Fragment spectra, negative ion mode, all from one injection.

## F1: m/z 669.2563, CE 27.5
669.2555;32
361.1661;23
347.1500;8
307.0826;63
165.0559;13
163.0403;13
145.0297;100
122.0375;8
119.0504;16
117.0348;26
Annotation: Ion formula C35H41O13-; adduct and structure open. (p = 0.98).
Peaks:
  117.0348: C8H5O-
  119.0504: C8H7O-
  145.0297: C9H5O2-
  163.0403: C9H7O3-
  165.0559: C9H9O3-
  307.0826: C15H15O7-
  347.1500: C19H23O6-
  361.1661: C20H25O6-
  669.2555: C35H41O13- precursor

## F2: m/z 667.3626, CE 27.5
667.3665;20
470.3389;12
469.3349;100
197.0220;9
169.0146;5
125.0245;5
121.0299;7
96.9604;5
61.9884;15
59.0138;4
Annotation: Unassigned.

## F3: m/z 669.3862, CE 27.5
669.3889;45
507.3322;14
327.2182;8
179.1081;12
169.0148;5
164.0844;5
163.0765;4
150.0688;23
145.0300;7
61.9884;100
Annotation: No confident match or formula.

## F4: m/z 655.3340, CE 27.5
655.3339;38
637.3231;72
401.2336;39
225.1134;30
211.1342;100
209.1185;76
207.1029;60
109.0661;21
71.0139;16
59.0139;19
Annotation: Best ion formula, uncertain: C33H51O13-. (p = 0.81).
Peaks:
  59.0139: C2H3O2-
  71.0139: C3H3O2-
  109.0661: C7H9O-
  207.1029: C12H15O3-
  209.1185: C12H17O3-
  211.1342: C12H19O3-
  225.1134: C12H17O4-
  401.2336: C24H33O5-
  637.3231: C33H49O12- (loss of H2O)
  655.3339: C33H51O13- precursor

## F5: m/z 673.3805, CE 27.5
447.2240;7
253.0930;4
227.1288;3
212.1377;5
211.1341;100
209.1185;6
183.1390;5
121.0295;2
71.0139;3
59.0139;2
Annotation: Best ion formula, uncertain: C34H57O13-. (p = 0.51).
Peaks:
  183.1390: C11H19O2-
  209.1185: C12H17O3-
  211.1341: C12H19O3-
  253.0930: C9H17O8-
  447.2240: C21H35O10-

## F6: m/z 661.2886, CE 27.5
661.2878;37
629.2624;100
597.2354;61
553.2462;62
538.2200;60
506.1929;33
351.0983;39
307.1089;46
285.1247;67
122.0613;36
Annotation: C35H41N4O9-; most likely C35H42N4O9 as [M-H]-. No structure assigned. (p = 0.93).
Peaks:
  122.0613: C7H8NO-
  285.1247: C16H17N2O3-
  307.1089: C18H15N2O3-
  351.0983: C19H15N2O5-
  506.1929: C27H28N3O7-
  538.2200: C28H32N3O8-
  597.2354: C33H33N4O7- (loss of C2H8O2)
  629.2624: C34H37N4O8- (loss of CH4O)
  661.2878: C35H41N4O9- precursor

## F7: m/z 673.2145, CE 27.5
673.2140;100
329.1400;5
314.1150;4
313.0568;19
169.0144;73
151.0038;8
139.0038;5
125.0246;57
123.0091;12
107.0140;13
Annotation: C33H37O15-; most likely C33H38O15 as [M-H]-. No structure assigned. (p = 0.99).
Peaks:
  125.0246: C6H5O3-
  169.0144: C7H5O5-
  313.0568: C13H13O9-
  329.1400: C19H21O5-
  673.2140: C33H37O15- precursor

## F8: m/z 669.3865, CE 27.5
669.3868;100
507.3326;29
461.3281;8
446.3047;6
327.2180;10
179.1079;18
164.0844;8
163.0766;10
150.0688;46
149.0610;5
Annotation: C35H57O12-; most likely C35H58O12 as [M-H]-. No structure assigned. (p = 0.98).
Peaks:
  149.0610: C9H9O2-
  150.0688: C9H10O2-•
  163.0766: C10H11O2-
  164.0844: C10H12O2-•
  179.1079: C11H15O2-
  327.2180: C18H31O5-
  446.3047: C27H42O5-•
  461.3281: C28H45O5-
  507.3326: C29H47O7-
  669.3868: C35H57O12- precursor

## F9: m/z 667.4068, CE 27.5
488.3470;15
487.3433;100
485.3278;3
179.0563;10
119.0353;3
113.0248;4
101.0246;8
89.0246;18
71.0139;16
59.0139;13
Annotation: Best ion formula, uncertain: C36H59O11-. (p = 0.73).
Peaks:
  59.0139: C2H3O2-
  71.0139: C3H3O2-
  89.0246: C3H5O3-
  101.0246: C4H5O3-
  113.0248: C5H5O3-
  179.0563: C6H11O6-
  487.3433: C30H47O5-

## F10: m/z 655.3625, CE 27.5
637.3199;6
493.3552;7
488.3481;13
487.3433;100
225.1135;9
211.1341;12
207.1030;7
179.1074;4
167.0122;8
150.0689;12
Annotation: Unknown.

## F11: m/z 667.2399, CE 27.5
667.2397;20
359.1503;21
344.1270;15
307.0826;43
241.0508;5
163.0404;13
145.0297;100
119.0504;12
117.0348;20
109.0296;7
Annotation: Ion formula C35H39O13-; adduct and structure open. (p = 0.99).
Peaks:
  109.0296: C6H5O2-
  117.0348: C8H5O-
  119.0504: C8H7O-
  145.0297: C9H5O2-
  163.0404: C9H7O3-
  241.0508: C14H9O4-
  307.0826: C15H15O7-
  344.1270: C19H20O6-•
  359.1503: C20H23O6-
  667.2397: C35H39O13- precursor

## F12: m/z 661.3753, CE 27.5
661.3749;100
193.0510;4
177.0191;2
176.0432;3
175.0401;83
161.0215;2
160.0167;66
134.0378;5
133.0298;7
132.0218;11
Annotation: C40H53O8-; most likely C40H54O8 as [M-H]-. No structure assigned. (p = 0.98).
Peaks:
  133.0298: C8H5O2-
  175.0401: C10H7O3-
  193.0510: C10H9O4-
  661.3749: C40H53O8- precursor

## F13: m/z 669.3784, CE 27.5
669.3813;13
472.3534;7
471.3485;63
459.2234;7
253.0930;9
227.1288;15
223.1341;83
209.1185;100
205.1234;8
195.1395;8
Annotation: Unassigned.

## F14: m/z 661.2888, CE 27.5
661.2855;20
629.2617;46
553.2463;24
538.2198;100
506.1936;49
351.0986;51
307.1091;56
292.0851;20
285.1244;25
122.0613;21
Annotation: Ion formula C35H41N4O9-; adduct and structure open. (p = 0.93).
Peaks:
  122.0613: C7H8NO-
  285.1244: C16H17N2O3-
  292.0851: C17H12N2O3-•
  307.1091: C18H15N2O3-
  351.0986: C19H15N2O5-
  506.1936: C27H28N3O7-
  538.2198: C28H32N3O8-
  629.2617: C34H37N4O8- (loss of CH4O)
  661.2855: C35H41N4O9- precursor

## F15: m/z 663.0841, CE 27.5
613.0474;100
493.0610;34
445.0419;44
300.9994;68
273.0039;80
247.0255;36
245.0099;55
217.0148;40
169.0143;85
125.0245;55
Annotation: Ion formula C28H23O19-; adduct and structure open. Class: Tannins. (p = 1.00).
Peaks:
  125.0245: C6H5O3-
  169.0143: C7H5O5-
  247.0255: C12H7O6-
  445.0419: C20H13O12-
  613.0474: C27H17O17- (loss of CH6O2)

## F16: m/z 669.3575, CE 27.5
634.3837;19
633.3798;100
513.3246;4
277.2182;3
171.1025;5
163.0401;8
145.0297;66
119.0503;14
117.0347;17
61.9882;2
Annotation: C39H54ClO7-; most likely C39H54O7 as [M+Cl]-. No structure assigned. (p = 0.94).
Ranked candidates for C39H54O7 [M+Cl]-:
  3-O-trans-p-coumaroyltormentic acid, CC1CCC2(C(=O)O)CCC3(C)C(=CCC4C5(C)CC(O)C(OC(=O)C=Cc6ccc(O)cc6)C(C)(C)C5CCC43C)C2C1(C)O (10%)
  3-O-Coumaroylarjunolic acid, CC1(C)CCC2(C(=O)O)CCC3(C)C(=CCC4C5(C)CC(O)C(OC(=O)C=Cc6ccc(O)cc6)C(C)(CO)C5CCC43C)C2C1 (6%)
  3-O-Coumaroylasiatic acid, CC1CCC2(C(=O)O)CCC3(C)C(=CCC4C5(C)CC(O)C(OC(=O)C=Cc6ccc(O)cc6)C(C)(CO)C5CCC43C)C2C1C (6%)
  none of these (78%)
Peaks:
  117.0347: C8H5O-
  119.0503: C8H7O-
  145.0297: C9H5O2-
  163.0401: C9H7O3-
  171.1025: C9H15O3-
  633.3798: C39H53O7- (loss of HCl)

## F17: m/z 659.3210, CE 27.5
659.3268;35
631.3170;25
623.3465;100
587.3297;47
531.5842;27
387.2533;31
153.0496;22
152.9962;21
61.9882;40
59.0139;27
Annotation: Not annotated.

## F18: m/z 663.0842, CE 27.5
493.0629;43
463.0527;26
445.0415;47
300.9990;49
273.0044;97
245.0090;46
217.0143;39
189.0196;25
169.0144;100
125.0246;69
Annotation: C28H23O19-; most likely C28H24O19 as [M-H]-. No structure assigned. Class: Tannins. (p = 0.97).
Peaks:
  125.0246: C6H5O3-
  169.0144: C7H5O5-
  445.0415: C20H13O12-
  463.0527: C20H15O13-
  493.0629: C21H17O14-

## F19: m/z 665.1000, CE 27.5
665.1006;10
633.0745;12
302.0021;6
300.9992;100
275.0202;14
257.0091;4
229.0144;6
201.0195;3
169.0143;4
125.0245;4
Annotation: C28H25O19-; most likely C28H26O19 as [M-H]-. No structure assigned. (p = 0.98).
Peaks:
  169.0143: C7H5O5-
  275.0202: C13H7O7-
  633.0745: C27H21O18- (loss of CH4O)
  665.1006: C28H25O19- precursor

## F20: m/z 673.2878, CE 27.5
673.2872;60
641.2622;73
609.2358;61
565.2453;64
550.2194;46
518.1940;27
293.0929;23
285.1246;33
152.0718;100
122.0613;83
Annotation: C36H41N4O9-; most likely C36H42N4O9 as [M-H]-. No structure assigned. (p = 1.00).
Peaks:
  122.0613: C7H8NO-
  152.0718: C8H10NO2-
  285.1246: C16H17N2O3-
  293.0929: C17H13N2O3-
  518.1940: C28H28N3O7-
  550.2194: C29H32N3O8-
  609.2358: C34H33N4O7- (loss of C2H8O2)
  641.2622: C35H37N4O8- (loss of CH4O)
  673.2872: C36H41N4O9- precursor

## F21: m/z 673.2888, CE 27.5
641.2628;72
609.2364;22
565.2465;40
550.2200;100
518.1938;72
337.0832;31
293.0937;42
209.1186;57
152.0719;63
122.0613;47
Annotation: C36H41N4O9-; most likely C36H42N4O9 as [M-H]-. No structure assigned. (p = 0.98).
Peaks:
  122.0613: C7H8NO-
  152.0719: C8H10NO2-
  209.1186: C12H17O3-
  293.0937: C17H13N2O3-
  337.0832: C18H13N2O5-
  518.1938: C28H28N3O7-
  550.2200: C29H32N3O8-
  609.2364: C34H33N4O7- (loss of C2H8O2)
  641.2628: C35H37N4O8- (loss of CH4O)

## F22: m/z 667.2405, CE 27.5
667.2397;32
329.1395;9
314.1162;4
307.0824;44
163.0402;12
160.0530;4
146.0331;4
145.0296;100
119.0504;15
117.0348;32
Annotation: C35H39O13-; most likely C35H40O13 as [M-H]-. No structure assigned. (p = 0.99).
Peaks:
  117.0348: C8H5O-
  119.0504: C8H7O-
  145.0296: C9H5O2-
  163.0402: C9H7O3-
  307.0824: C15H15O7-
  329.1395: C19H21O5-
  667.2397: C35H39O13- precursor

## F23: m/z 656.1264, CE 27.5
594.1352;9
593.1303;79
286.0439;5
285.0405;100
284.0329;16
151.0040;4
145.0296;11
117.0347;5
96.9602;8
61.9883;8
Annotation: Unassigned.

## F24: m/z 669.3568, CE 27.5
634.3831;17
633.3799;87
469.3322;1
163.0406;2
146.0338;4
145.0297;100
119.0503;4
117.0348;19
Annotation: C39H54ClO7-; most likely C39H54O7 as [M+Cl]-. No structure assigned. (p = 0.94).
Ranked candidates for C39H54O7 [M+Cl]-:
  3-O-trans-p-coumaroyltormentic acid, CC1CCC2(C(=O)O)CCC3(C)C(=CCC4C5(C)CC(O)C(OC(=O)C=Cc6ccc(O)cc6)C(C)(C)C5CCC43C)C2C1(C)O (10%)
  3-O-Coumaroylarjunolic acid, CC1(C)CCC2(C(=O)O)CCC3(C)C(=CCC4C5(C)CC(O)C(OC(=O)C=Cc6ccc(O)cc6)C(C)(CO)C5CCC43C)C2C1 (6%)
  3-O-Coumaroylasiatic acid, CC1CCC2(C(=O)O)CCC3(C)C(=CCC4C5(C)CC(O)C(OC(=O)C=Cc6ccc(O)cc6)C(C)(CO)C5CCC43C)C2C1C (6%)
  none of these (78%)
Peaks:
  117.0348: C8H5O-
  145.0297: C9H5O2-
  633.3799: C39H53O7- (loss of HCl)

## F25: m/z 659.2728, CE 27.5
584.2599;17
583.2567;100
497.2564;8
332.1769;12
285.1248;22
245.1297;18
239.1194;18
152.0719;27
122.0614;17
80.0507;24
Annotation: C23H46ClF2N4O13- fits the precursor and fragments; [M+Cl]- of C23H46F2N4O13. Structure not assigned.
Peaks:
  80.0507: C5H6N-
  122.0614: C7H8NO-
  152.0719: C8H10NO2-
  239.1194: C15H15N2O-
  245.1297: C14H17N2O2-
  285.1248: C16H17N2O3-
  583.2567: C21H42ClF2N4O10- (loss of C2H4O3)

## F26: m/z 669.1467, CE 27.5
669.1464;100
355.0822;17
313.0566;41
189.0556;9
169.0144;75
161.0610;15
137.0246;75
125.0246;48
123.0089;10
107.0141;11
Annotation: Best ion formula, uncertain: C32H29O16-. (p = 0.83).
Peaks:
  125.0246: C6H5O3-
  137.0246: C7H5O3-
  161.0610: C10H9O2-
  169.0144: C7H5O5-
  189.0556: C11H9O3-
  313.0566: C13H13O9-
  355.0822: C19H15O7-
  669.1464: C32H29O16- precursor

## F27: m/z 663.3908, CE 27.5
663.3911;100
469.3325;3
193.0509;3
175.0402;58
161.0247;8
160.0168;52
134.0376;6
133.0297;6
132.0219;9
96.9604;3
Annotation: C40H55O8-; most likely C40H56O8 as [M-H]-. No structure assigned. (p = 0.98).
Ranked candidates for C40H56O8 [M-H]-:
  3-O-trans-Feruloyleuscaphic acid, COc1cc(C=CC(=O)OC2C(O)CC3(C)C(CCC4(C)C3CC=C3C5C(C(=O)O)(CCC(C)C5(C)O)CCC34C)C2(C)C)ccc1O (8%)
  COc1cc(C=CC(=O)OCC2(C)C(O)CCC3(C)C2CCC2(C)C3CC=C3C4C(C(=O)O)(CCC(C)C4(C)O)CCC32C)ccc1O (4%)
  none of these (88%)
Peaks:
  133.0297: C8H5O2-
  134.0376: C8H6O2-•
  161.0247: C9H5O3-
  175.0402: C10H7O3-
  193.0509: C10H9O4-
  469.3325: C30H45O4-
  663.3911: C40H55O8- precursor

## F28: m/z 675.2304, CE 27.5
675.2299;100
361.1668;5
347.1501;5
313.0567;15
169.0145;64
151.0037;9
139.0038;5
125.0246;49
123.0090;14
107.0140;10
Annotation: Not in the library, but it fragments like a known compound (CC1=CC(=O)CC(C)(C)C1CCC(C)OC1OC(COC(=O)c2cc(O)c(O)c(O)c2)C(O)C(O)C1O) offset by +152.0110 = +C7H4O4. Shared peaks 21, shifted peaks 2. Formula C33H40O15, [M-H]-. The scaffold is a hypothesis.
Peaks:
  125.0246: C6H5O3-
  169.0145: C7H5O5-
  361.1668: C20H25O6-
  675.2299: C33H39O15- precursor

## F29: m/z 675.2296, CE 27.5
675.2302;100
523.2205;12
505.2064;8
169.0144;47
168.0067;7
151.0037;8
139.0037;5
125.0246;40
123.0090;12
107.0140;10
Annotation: C33H39O15-; most likely C33H40O15 as [M-H]-. No structure assigned. (p = 0.98).
Peaks:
  125.0246: C6H5O3-
  168.0067: C7H4O5-•
  169.0144: C7H5O5-
  523.2205: C26H35O11-
  675.2302: C33H39O15- precursor

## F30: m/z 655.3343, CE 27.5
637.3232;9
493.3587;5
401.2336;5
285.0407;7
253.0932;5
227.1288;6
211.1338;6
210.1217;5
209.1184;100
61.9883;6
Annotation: Ion formula C33H51O13-; adduct and structure open. (p = 0.95).
Peaks:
  209.1184: C12H17O3-
  211.1338: C12H19O3-
  227.1288: C12H19O4-
  253.0932: C9H17O8-
  285.0407: C15H9O6-
  401.2336: C24H33O5-
  637.3232: C33H49O12- (loss of H2O)

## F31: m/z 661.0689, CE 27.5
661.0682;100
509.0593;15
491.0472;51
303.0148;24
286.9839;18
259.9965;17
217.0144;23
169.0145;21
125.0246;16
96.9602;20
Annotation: Best ion formula, uncertain: C28H21O19-. (p = 0.68).
Peaks:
  125.0246: C6H5O3-
  169.0145: C7H5O5-
  491.0472: C21H15O14-
  509.0593: C21H17O15-
  661.0682: C28H21O19- precursor

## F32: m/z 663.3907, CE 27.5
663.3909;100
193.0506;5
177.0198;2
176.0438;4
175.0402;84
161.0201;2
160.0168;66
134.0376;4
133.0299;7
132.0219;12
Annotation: C40H55O8-; most likely C40H56O8 as [M-H]-. No structure assigned. (p = 0.99).
Ranked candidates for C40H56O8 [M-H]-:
  3-O-trans-Feruloyleuscaphic acid, COc1cc(C=CC(=O)OC2C(O)CC3(C)C(CCC4(C)C3CC=C3C5C(C(=O)O)(CCC(C)C5(C)O)CCC34C)C2(C)C)ccc1O (8%)
  COc1cc(C=CC(=O)OCC2(C)C(O)CCC3(C)C2CCC2(C)C3CC=C3C4C(C(=O)O)(CCC(C)C4(C)O)CCC32C)ccc1O (4%)
  none of these (88%)
Peaks:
  133.0299: C8H5O2-
  175.0402: C10H7O3-
  193.0506: C10H9O4-
  663.3909: C40H55O8- precursor

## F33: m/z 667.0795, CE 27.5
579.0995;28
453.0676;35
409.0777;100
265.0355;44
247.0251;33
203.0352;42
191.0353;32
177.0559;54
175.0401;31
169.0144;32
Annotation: C27H23O20-; most likely C27H24O20 as [M-H]-. No structure assigned. (p = 0.99).
Peaks:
  169.0144: C7H5O5-
  175.0401: C10H7O3-
  177.0559: C10H9O3-
  191.0353: C10H7O4-
  203.0352: C11H7O4-
  247.0251: C12H7O6-
  265.0355: C12H9O7-
  409.0777: C18H17O11-
  453.0676: C19H17O13-
  579.0995: C25H23O16- (loss of C2O4)

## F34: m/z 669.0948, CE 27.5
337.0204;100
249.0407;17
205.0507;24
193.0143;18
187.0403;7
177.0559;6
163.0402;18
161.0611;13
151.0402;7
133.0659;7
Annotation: C27H25O20-; most likely C27H26O20 as [M-H]-. No structure assigned. (p = 0.99).
Ranked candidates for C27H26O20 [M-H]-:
  O=C(O)CC(C(=O)OCC1OC(OC(=O)c2cc(O)c(O)c(O)c2)C(O)C(O)C1O)C1c2c(cc(O)c(O)c2O)C(=O)OC1C(=O)O (6%)
  O=C(O)CC(C(=O)OC1C(O)C(CO)OC(OC(=O)c2cc(O)c(O)c(O)c2)C1O)C1c2c(cc(O)c(O)c2O)C(=O)OC1C(=O)O (5%)
  O=C(O)CC(C(=O)OC1C(CO)OC(OC(=O)c2cc(O)c(O)c(O)c2)C(O)C1O)C1c2c(cc(O)c(O)c2O)C(=O)OC1C(=O)O (3%)
  none of these (86%)
Peaks:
  133.0659: C9H9O-
  151.0402: C8H7O3-
  161.0611: C10H9O2-
  163.0402: C9H7O3-
  177.0559: C10H9O3-
  187.0403: C11H7O3-
  193.0143: C9H5O5-
  205.0507: C11H9O4-
  249.0407: C12H9O6-
  337.0204: C14H9O10-

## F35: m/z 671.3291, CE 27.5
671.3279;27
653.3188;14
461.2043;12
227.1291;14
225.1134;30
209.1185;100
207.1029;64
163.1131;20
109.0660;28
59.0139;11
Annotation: Best ion formula, uncertain: C33H51O14-. (p = 0.89).
Peaks:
  59.0139: C2H3O2-
  109.0660: C7H9O-
  163.1131: C11H15O-
  207.1029: C12H15O3-
  209.1185: C12H17O3-
  225.1134: C12H17O4-
  227.1291: C12H19O4-
  461.2043: C21H33O11-
  653.3188: C33H49O13- (loss of H2O)
  671.3279: C33H51O14- precursor

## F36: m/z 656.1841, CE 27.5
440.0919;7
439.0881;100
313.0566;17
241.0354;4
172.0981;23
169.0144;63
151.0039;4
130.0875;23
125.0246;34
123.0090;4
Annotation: Formula C28H35NO17 ([M-H]-), rings plus double bonds: 12. No structure assigned.
Peaks:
  125.0246: C6H5O3-
  130.0875: C6H12NO2-
  169.0144: C7H5O5-
  172.0981: C8H14NO3-
  313.0566: C13H13O9-
  439.0881: C19H19O12-

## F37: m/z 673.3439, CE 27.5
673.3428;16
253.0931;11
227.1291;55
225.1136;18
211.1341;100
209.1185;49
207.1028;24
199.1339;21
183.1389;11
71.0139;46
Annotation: Ion formula C33H53O14-; adduct and structure open. (p = 0.93).
Peaks:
  71.0139: C3H3O2-
  183.1389: C11H19O2-
  199.1339: C11H19O3-
  207.1028: C12H15O3-
  209.1185: C12H17O3-
  211.1341: C12H19O3-
  225.1136: C12H17O4-
  227.1291: C12H19O4-
  253.0931: C9H17O8-
  673.3428: C33H53O14- precursor

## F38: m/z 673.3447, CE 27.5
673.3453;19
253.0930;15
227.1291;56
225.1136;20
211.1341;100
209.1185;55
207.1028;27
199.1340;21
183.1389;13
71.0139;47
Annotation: Ion formula C33H53O14-; adduct and structure open. (p = 0.93).
Peaks:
  71.0139: C3H3O2-
  183.1389: C11H19O2-
  199.1340: C11H19O3-
  207.1028: C12H15O3-
  209.1185: C12H17O3-
  211.1341: C12H19O3-
  225.1136: C12H17O4-
  227.1291: C12H19O4-
  253.0930: C9H17O8-
  673.3453: C33H53O14- precursor

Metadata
Source given for the study: Punica granatum
MS platform: Q Exactive
Project: Reference metabolome of Punica granatum, several tissues, redundant spectra removed
